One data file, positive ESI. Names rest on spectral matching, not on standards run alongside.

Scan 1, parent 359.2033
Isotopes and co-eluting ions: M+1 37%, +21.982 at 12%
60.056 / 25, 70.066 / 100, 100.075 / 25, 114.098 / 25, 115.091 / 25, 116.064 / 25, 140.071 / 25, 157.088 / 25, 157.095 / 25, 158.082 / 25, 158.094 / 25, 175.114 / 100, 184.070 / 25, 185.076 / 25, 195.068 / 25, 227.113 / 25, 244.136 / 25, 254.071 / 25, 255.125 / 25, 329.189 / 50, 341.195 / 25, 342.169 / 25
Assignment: Unknown. Retention time: 7.1 min.

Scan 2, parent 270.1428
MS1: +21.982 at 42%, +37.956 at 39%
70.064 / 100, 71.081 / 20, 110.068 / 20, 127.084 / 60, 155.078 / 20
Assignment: No annotation. Retention time: 6.7 min.

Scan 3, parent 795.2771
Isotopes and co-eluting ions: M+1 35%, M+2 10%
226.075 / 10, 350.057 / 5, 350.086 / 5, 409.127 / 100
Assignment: The ion is C26H54N4NaO18P2+. Another ion of the same compound would help confirm this. (p = 0.94). Retention time: 6.8 min.

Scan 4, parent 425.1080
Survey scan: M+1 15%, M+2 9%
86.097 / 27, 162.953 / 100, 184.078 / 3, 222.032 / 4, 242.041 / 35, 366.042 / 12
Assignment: The ion is C13H27KN2O9P+. Another ion of the same compound would help confirm this. (p = 0.96). Retention time: 6.7 min.
Peak assignments: 86.097 C5H12N+

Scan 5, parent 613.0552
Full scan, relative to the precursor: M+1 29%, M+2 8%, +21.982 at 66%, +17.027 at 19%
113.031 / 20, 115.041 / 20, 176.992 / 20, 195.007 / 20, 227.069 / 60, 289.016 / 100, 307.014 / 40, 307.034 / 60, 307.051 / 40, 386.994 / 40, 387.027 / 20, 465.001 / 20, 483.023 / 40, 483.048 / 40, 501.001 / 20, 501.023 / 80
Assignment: The ion is C18H23N4O16P2+. (p = 0.98). Retention time: 6.6 min.

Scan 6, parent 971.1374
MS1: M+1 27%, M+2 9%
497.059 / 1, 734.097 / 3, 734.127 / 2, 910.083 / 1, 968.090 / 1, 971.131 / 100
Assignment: Unassigned. Retention time: 6.4 min.

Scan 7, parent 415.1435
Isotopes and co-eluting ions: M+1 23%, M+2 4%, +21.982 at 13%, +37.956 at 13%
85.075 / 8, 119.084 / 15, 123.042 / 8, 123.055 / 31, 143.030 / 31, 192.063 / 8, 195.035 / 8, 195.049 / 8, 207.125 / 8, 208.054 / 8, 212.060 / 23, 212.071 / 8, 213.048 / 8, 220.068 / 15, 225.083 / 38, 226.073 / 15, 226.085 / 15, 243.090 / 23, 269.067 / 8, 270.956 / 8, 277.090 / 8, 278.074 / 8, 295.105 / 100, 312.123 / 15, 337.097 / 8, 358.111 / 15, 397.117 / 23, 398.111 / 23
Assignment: No annotation. Retention time: 6.9 min.

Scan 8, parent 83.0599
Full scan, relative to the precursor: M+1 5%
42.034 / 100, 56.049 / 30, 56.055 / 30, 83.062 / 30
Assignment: The ion is C4H7N2+. (p = 0.98). Retention time: 6.4 min.
Peak assignments: 83.062 C4H7N2+ (precursor) | 56.049 C3H6N+ (HCN lost) | 42.034 C2H4N+ (C2H3N lost)

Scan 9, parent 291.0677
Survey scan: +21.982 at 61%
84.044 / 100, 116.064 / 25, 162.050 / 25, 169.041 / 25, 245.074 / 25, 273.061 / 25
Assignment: Best formula C14H12FN2O2P as [M+H]+; not identified further. Retention time: 6.6 min.

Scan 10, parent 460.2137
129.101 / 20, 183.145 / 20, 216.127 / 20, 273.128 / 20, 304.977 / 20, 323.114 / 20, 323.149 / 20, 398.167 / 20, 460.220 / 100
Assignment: Unassigned. Retention time: 7.2 min.

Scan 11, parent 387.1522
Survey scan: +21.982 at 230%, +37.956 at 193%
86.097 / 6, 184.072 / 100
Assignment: The ion is C13H28N2O9P+. (p = 0.98). Retention time: 6.7 min.
Peak assignments: 184.072 C5H15NO4P+ | 86.097 C5H12N+
Candidates for C13H27N2O9P [M+H]+, with the chance of each: CC(=O)NC1C(OP(=O)([O-])OCC[N+](C)(C)C)OC(CO)C(O)C1O (in silico) (0.11) | not listed (0.89)

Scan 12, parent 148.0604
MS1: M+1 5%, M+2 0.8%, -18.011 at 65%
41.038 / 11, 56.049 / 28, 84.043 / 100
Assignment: [M+H]+ of glutamic acid (C5H9NO4); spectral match. NC(CCC(=O)O)C(=O)O. Retention time: 6.7 min.
Peak assignments: 84.043 C4H6NO+ (CH2O2 + H2O lost) | 56.049 C3H6N+ (C2H4O4 lost) | 41.038 C3H5+

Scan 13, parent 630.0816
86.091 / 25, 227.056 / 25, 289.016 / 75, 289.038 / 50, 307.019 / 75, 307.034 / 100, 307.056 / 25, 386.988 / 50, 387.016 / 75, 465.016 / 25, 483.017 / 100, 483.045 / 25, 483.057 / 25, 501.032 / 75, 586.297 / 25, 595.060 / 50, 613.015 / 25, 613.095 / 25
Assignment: The ion is C18H26N5O16P2+. Another ion of the same compound would help confirm this. (p = 0.96). Retention time: 6.6 min.

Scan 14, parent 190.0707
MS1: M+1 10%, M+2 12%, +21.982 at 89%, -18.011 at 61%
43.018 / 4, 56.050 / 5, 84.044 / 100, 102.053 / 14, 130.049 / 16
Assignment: Level 2: N-acetyl-dl-glutamic acid | C7H11NO5 | [M+H]+ | CC(=O)NC(CCC(=O)O)C(=O)O. Retention time: 6.6 min.
Peak assignments: 130.049 C5H8NO3+ (C2H4O2 lost) | 84.044 C4H6NO+ | 56.050 C3H6N+ | 43.018 C2H3O+

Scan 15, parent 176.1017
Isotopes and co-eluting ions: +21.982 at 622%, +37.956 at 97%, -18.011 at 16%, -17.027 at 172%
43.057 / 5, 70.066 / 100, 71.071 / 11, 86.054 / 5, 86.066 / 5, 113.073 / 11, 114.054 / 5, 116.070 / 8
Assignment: [M+H]+ of Citrulline (C6H13N3O3); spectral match. NC(=O)NCCCC(N)C(=O)O. Retention time: 6.4 min.
Peak assignments: 116.070 C5H10NO2+ (CH4N2O lost) | 114.054 C5H8NO2+ (CH6N2O lost) | 70.066 C4H8N+

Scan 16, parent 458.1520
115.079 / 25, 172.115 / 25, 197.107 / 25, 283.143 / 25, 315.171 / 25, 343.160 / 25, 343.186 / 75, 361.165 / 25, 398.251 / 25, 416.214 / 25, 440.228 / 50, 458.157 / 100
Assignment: Ion C17H29KN3O9+, likely [M+K]+ of C17H29N3O9; structure open. Class: Organooxygen compounds. Another ion of the same compound would help confirm this. (p = 0.91). Retention time: 6.7 min.
Peak assignments: 458.157 C17H29KN3O9+ (precursor) | 343.186 C16H27N2O6+ | 343.160 C14H28KN2O5+ | 197.107 C13H13N2+

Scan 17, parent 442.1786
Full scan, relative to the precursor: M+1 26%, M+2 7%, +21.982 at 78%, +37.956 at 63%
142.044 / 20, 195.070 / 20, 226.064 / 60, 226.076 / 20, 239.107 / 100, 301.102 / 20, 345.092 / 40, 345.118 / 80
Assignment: Ion C17H29N3NaO9+, likely [M+Na]+ of C17H29N3O9; structure open. Another ion of the same compound would help confirm this. (p = 0.93). Retention time: 6.6 min.
Peak assignments: 239.107 C16H15O2+

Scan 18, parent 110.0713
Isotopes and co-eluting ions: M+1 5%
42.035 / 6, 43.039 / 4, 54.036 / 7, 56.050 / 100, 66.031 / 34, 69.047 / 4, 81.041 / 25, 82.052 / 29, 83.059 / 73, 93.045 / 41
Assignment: The ion is C5H8N3+. May be an in-source fragment. (p = 1.00). Retention time: 6.7 min.
Peak assignments: 93.045 C5H5N2+ (NH3 lost) | 83.059 C4H7N2+ (HCN lost) | 56.050 C3H6N+ (C2H2N2 lost) | 42.035 C2H4N+ (C3H4N2 lost)

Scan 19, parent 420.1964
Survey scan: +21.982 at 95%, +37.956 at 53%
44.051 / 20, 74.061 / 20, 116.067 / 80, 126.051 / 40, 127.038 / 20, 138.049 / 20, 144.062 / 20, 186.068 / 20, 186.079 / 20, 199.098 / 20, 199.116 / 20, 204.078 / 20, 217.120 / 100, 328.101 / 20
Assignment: Ion C17H30N3O9+, likely [M+H]+ of C17H29N3O9; structure open. Class: Organooxygen compounds. (p = 0.93). Retention time: 6.6 min.
Peak assignments: 328.101 C14H18NO8+ (C3H12N2O lost) | 127.038 C6H7O3+ | 74.061 C3H8NO+
Candidates for C17H29N3O9 [M+H]+, with the chance of each: CC(=O)NC1C(OC(C)C(N)C(=O)N2CCCC2C(=O)O)OC(CO)C(O)C1O (in silico) (0.20) | not listed (0.80)

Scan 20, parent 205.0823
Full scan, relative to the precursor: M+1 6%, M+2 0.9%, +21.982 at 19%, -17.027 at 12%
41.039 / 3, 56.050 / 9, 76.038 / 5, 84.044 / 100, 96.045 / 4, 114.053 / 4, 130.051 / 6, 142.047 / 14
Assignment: C7H12N2O5, seen as [M+H]+. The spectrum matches Glutamylglycine, NC(CCC(=O)NCC(=O)O)C(=O)O (MSI level 2). Retention time: 7.1 min.
Peak assignments: 130.051 C5H8NO3+ (C2H5NO2 lost) | 114.053 C5H8NO2+ (C2H5NO3 lost) | 96.045 C5H6NO+ | 84.044 C4H6NO+ | 76.038 C2H6NO2+ | 56.050 C3H6N+ | 41.039 C3H5+

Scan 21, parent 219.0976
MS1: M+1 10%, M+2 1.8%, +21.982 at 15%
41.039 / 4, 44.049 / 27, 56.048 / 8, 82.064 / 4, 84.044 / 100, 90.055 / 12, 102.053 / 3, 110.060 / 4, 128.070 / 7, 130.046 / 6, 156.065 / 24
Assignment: Putatively Gamma-Glutamylalanine (C8H14N2O5, [M+H]+): CC(NC(=O)CCC(N)C(=O)O)C(=O)O. Retention time: 6.9 min.
Peak assignments: 156.065 C7H10NO3+ (CH5NO2 lost) | 128.070 C6H10NO2+ (C2H5NO3 lost) | 110.060 C6H8NO+ | 90.055 C3H8NO2+ | 84.044 C4H6NO+ | 82.064 C5H8N+ | 44.049 C2H6N+ | 41.039 C3H5+

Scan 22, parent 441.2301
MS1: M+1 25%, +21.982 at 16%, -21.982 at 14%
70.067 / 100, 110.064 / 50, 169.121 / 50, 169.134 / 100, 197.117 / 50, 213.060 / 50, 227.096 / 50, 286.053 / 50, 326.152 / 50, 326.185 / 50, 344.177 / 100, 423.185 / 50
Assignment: No confident match or formula. Retention time: 6.9 min.

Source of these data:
Organism or sample type: Homo sapiens
Mass spectrometer: ABI Sciex 6600 TripleTOF
Run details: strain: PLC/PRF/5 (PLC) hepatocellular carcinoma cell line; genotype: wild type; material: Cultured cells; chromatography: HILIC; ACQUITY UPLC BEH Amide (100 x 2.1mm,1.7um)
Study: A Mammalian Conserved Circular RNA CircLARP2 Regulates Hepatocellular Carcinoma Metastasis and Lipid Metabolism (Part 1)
